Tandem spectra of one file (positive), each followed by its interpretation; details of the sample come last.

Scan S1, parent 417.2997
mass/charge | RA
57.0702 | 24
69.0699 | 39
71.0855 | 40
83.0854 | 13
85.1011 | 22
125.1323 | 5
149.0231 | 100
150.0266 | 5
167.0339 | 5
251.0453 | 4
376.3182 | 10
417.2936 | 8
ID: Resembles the [M+H]+ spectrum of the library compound (C=CC(C)(C)OC(=O)CC(C)C1CCC2C3CCC4CC(O)CCC4(C)C3CC(O)C12C, m/z 447.3469); the precursor differs by -C2H6. (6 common, 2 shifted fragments) So [M+H]+ of C26H40O4. Treat the relationship as a lead only. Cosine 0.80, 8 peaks. RT 485 s.
Fragment ions: 167.0339 C8H7O4+ | 149.0231 C8H5O3+ | 85.1011 C6H13+ | 71.0855 C5H11+ | 69.0699 C5H9+ | 57.0702 C4H9+

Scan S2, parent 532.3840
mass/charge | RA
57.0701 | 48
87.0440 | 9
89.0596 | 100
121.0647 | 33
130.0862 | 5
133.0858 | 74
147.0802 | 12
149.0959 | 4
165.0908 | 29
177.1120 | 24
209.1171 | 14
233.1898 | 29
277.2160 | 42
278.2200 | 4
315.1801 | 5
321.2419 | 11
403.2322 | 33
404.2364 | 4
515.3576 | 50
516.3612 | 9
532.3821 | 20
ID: Ion formula C28H54NO8+; adduct and structure open. Class: Benzene and substituted derivatives. RT 401 s.
Fragment ions: 532.3821 C28H54NO8+ precursor | 515.3576 C28H51O8+ (loss of NH3) | 403.2322 C20H35O8+ | 315.1801 C16H27O6+ | 277.2160 C18H29O2+ | 233.1898 C16H25O+ | 209.1171 C12H17O3+ | 165.0908 C10H13O2+ | 149.0959 C10H13O+ | 147.0802 C10H11O+ | 121.0647 C8H9O+ | 87.0440 C4H7O2+ | 57.0701 C4H9+

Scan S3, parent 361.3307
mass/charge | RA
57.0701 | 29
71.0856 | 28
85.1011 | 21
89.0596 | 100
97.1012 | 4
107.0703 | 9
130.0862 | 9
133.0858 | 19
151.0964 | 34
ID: Ion formula C21H45O4+; adduct and structure open. RT 509 s.
Fragment ions: 151.0964 C6H15O4+ | 107.0703 C4H11O3+ | 97.1012 C7H13+ | 85.1011 C6H13+ | 71.0856 C5H11+ | 57.0701 C4H9+

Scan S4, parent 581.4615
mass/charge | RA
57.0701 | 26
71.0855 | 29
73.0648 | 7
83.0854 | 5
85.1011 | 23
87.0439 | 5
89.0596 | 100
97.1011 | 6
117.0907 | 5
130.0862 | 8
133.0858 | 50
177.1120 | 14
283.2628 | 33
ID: Ion formula C31H65O9+; adduct and structure open. Class: Organooxygen compounds. RT 502 s.
Fragment ions: 283.2628 C18H35O2+ | 117.0907 C6H13O2+ | 97.1011 C7H13+ | 87.0439 C4H7O2+ | 85.1011 C6H13+ | 83.0854 C6H11+ | 73.0648 C4H9O+ | 71.0855 C5H11+ | 57.0701 C4H9+

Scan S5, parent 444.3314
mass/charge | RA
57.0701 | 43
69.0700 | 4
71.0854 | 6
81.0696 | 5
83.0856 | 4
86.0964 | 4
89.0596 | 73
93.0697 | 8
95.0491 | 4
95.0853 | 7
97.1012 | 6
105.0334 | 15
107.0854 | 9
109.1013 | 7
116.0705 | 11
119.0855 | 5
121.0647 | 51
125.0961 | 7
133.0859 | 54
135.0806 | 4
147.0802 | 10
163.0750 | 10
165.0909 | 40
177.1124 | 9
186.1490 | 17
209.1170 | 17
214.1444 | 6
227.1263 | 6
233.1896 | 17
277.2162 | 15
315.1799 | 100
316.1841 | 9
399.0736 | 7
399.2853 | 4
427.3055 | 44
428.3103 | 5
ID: Ion formula C24H46NO6+; adduct and structure open. RT 402 s.
Fragment ions: 427.3055 C24H43O6+ (loss of NH3) | 315.1799 C16H27O6+ | 233.1896 C16H25O+ | 214.1444 C11H20NO3+ | 209.1170 C12H17O3+ | 186.1490 C10H20NO2+ | 165.0909 C10H13O2+ | 163.0750 C10H11O2+ | 147.0802 C10H11O+ | 135.0806 C9H11O+ | 125.0961 C8H13O+ | 121.0647 C8H9O+ | 119.0855 C9H11+ | 109.1013 C8H13+ | 107.0854 C8H11+ | 105.0334 C7H5O+ | 97.1012 C7H13+ | 95.0853 C7H11+ | 95.0491 C6H7O+ | 93.0697 C7H9+ | 83.0856 C6H11+ | 81.0696 C6H9+ | 71.0854 C5H11+ | 69.0700 C5H9+ | 57.0701 C4H9+

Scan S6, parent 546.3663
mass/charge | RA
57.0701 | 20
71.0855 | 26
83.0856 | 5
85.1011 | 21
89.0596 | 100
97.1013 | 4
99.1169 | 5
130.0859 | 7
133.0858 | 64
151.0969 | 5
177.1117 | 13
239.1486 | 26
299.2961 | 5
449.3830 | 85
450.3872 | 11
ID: C25H56NO9S+; most likely C25H52O9S as [M+NH4]+. No structure assigned. RT 493 s.
Fragment ions: 449.3830 C25H53O6+ (loss of H3NO3S) | 239.1486 C10H23O6+ | 177.1117 C8H17O4+ | 151.0969 C6H15O4+ | 133.0858 C6H13O3+ | 99.1169 C7H15+ | 97.1013 C7H13+ | 89.0596 C4H9O2+ | 85.1011 C6H13+ | 83.0856 C6H11+ | 71.0855 C5H11+ | 57.0701 C4H9+
Ranked candidates for C25H52O9S [M+NH4]+: CCCCCCCCCCCCCCCOCCOCCOCCOCCOCCOS(=O)(=O)O, p=0.47 | something else, p=0.53

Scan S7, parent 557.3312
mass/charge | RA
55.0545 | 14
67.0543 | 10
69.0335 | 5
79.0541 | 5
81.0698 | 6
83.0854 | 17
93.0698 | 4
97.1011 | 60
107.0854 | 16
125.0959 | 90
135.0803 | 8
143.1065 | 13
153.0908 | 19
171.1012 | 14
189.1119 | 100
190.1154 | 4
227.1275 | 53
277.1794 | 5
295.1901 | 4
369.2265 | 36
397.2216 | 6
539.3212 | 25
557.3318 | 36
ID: Ion formula C29H49O10+; adduct and structure open. RT 341 s.
Fragment ions: 557.3318 C29H49O10+ precursor | 539.3212 C29H47O9+ (loss of H2O) | 397.2216 C21H33O7+ | 369.2265 C20H33O6+ | 295.1901 C17H27O4+ | 277.1794 C17H25O3+ | 227.1275 C12H19O4+ | 189.1119 C9H17O4+ | 171.1012 C9H15O3+ | 153.0908 C9H13O2+ | 143.1065 C8H15O2+ | 135.0803 C9H11O+ | 125.0959 C8H13O+ | 107.0854 C8H11+ | 97.1011 C7H13+ | 93.0698 C7H9+ | 83.0854 C6H11+ | 81.0698 C6H9+ | 79.0541 C6H7+ | 69.0335 C4H5O+ | 67.0543 C5H7+ | 55.0545 C4H7+

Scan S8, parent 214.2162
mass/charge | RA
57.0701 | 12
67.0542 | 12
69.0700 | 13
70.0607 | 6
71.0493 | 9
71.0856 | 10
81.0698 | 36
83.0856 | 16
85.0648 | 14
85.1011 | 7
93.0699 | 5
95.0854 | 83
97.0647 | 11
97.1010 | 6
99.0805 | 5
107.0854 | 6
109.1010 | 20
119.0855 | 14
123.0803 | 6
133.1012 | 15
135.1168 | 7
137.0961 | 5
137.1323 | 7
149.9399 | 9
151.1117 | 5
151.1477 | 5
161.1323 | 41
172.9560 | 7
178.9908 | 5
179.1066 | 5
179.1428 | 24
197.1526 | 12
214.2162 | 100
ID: Ion formula C13H28NO+; adduct and structure open. RT 412 s.
Fragment ions: 214.2162 C13H28NO+ precursor | 151.1477 C11H19+ (loss of C2H9NO) | 137.1323 C10H17+ (loss of C3H11NO) | 109.1010 C8H13+ | 107.0854 C8H11+ | 99.0805 C6H11O+ | 97.1010 C7H13+ | 97.0647 C6H9O+ | 95.0854 C7H11+ | 93.0699 C7H9+ | 85.1011 C6H13+ | 85.0648 C5H9O+ | 83.0856 C6H11+ | 81.0698 C6H9+ | 71.0856 C5H11+ | 71.0493 C4H7O+ | 69.0700 C5H9+ | 67.0542 C5H7+ | 57.0701 C4H9+

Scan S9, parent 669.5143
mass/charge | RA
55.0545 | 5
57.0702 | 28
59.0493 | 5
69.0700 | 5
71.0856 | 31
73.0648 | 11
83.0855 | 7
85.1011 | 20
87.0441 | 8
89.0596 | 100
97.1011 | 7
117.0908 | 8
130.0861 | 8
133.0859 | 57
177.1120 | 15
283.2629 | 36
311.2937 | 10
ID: Ion formula C35H73O11+; adduct and structure open. RT 500 s.
Fragment ions: 311.2937 C20H39O2+ | 283.2629 C18H35O2+ | 177.1120 C8H17O4+ | 133.0859 C6H13O3+ | 117.0908 C6H13O2+ | 97.1011 C7H13+ | 89.0596 C4H9O2+ | 87.0441 C4H7O2+ | 85.1011 C6H13+ | 83.0855 C6H11+ | 73.0648 C4H9O+ | 71.0856 C5H11+ | 69.0700 C5H9+ | 59.0493 C3H7O+ | 57.0702 C4H9+ | 55.0545 C4H7+

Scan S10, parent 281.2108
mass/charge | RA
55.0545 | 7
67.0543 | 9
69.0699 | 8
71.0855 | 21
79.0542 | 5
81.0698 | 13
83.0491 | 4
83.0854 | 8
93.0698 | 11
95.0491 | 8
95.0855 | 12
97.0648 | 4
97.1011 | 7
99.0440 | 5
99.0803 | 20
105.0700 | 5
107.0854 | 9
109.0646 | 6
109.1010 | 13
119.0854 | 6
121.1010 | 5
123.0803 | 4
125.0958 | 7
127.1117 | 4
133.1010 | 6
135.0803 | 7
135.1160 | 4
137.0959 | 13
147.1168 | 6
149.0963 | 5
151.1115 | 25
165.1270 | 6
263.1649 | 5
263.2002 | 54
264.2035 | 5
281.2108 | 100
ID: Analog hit: FA 18:2;O3 | [M+H-2H2O]+ | delta -12.0000 | -C. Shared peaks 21, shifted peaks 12. That gives C17H29O3+. The formula is firmer than the structure. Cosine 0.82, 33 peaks. RT 351 s.
Fragment ions: 281.2108 C17H29O3+ precursor | 263.2002 C17H27O2+ (loss of H2O) | 151.1115 C10H15O+ | 149.0963 C10H13O+ | 147.1168 C11H15+ | 137.0959 C9H13O+ | 135.1160 C10H15+ | 135.0803 C9H11O+ | 133.1010 C10H13+ | 125.0958 C8H13O+ | 123.0803 C8H11O+ | 121.1010 C9H13+ | 119.0854 C9H11+ | 109.1010 C8H13+ | 109.0646 C7H9O+ | 107.0854 C8H11+ | 105.0700 C8H9+ | 97.1011 C7H13+ | 97.0648 C6H9O+ | 95.0855 C7H11+ | 95.0491 C6H7O+ | 93.0698 C7H9+ | 83.0854 C6H11+ | 83.0491 C5H7O+ | 81.0698 C6H9+ | 79.0542 C6H7+ | 71.0855 C5H11+ | 69.0699 C5H9+ | 67.0543 C5H7+ | 55.0545 C4H7+

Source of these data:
Source given for the study: built environment
Instrument: Q Exactive
Preparation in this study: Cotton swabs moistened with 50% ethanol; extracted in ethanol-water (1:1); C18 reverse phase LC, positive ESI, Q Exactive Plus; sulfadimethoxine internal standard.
Sample metadata: method: C18 positive ESI Q Exactive Plus; material: cloth surface swab; extract: 50% ethanol; surface location: floor_lab; setting: research building
Project: Environmental metabolome of science and office buildings
